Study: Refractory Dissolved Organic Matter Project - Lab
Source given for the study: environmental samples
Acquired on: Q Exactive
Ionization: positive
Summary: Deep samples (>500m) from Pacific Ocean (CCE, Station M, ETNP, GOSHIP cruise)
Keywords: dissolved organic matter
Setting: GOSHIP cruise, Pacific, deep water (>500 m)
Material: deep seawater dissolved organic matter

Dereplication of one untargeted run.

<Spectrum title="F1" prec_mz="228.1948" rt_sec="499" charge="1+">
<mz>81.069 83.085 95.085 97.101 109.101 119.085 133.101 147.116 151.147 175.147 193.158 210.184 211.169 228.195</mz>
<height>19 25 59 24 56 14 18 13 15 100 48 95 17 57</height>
<annotation>"C6H9+" "C6H11+" "C7H11+" "C7H13+" "C8H13+" "C9H11+" "C10H13+ (C3H13NO2 lost)" "C11H15+ (C2H11NO2 lost)" "C11H19+ (C2H7NO2 lost)" "C13H19+ (2 H2O + NH3 lost)" "C13H21O+ (H2O + NH3 lost)" "C13H24NO+ (H2O lost)" "C13H23O2+ (NH3 lost)" "precursor"</annotation>
</Spectrum>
Composition C13H26NO2+; not identified further. Class: Fatty Acyls.

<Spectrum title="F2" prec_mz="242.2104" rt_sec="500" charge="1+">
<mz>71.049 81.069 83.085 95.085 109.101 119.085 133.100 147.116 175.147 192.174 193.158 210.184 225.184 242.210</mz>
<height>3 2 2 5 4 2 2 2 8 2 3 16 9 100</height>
<annotation>"C4H7O+" "C6H9+" "C6H11+" "C7H11+" "C8H13+" "C9H11+" "C10H13+" "C11H15+ (C3H13NO2 lost)" "C13H19+ (CH9NO2 lost)" "C13H22N+ (CH6O2 lost)" "C13H21O+ (CH7NO lost)" "C13H24NO+ (CH4O lost)" "C14H25O2+ (NH3 lost)" "precursor"</annotation>
</Spectrum>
Composition C14H28NO2+; not identified further.

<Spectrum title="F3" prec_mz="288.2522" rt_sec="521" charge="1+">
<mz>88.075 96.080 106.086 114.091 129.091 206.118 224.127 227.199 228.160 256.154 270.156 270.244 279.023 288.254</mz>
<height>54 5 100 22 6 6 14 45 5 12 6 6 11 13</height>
<annotation>"C4H10NO+" "C6H10N+" "C4H12NO2+" "C6H12NO+" "C7H13O2+" "" "" "C14H27O2+ (C2H7NO lost)" "" "" "" "" "" "precursor"</annotation>
</Spectrum>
[M+H]+ of C16H33NO3: Lauryl diethanolamide, CCCCCCCCCCCC(=O)N(CCO)CCO, or an isomer much like it. Class: Fatty Acyls.

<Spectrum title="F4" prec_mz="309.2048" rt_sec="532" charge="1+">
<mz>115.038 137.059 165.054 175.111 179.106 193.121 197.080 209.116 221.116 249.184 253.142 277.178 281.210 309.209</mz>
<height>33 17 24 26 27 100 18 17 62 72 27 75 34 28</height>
<annotation>"C5H7O3+" "C8H9O2+" "C9H9O3+" "C12H15O+" "C11H15O2+" "C12H17O2+" "C10H13O4+" "C12H17O3+" "C13H17O3+ (C5H12O lost)" "C16H25O2+ (C2H4O2 lost)" "C14H21O4+ (C4H8 lost)" "C17H25O3+ (CH4O lost)" "C17H29O3+ (CO lost)" ""</annotation>
</Spectrum>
Composition C18H29O4+; not identified further.

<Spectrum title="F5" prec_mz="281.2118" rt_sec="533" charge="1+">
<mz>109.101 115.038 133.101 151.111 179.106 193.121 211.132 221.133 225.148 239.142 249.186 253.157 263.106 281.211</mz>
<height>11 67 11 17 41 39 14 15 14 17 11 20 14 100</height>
<annotation>"C8H13+" "C5H7O3+" "C10H13+" "C10H15O+" "C11H15O2+" "C12H17O2+ (C5H12O lost)" "C12H19O3+ (C5H10 lost)" "" "" "" "" "" "" "precursor"</annotation>
</Spectrum>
Composition C17H29O3+; not identified further.
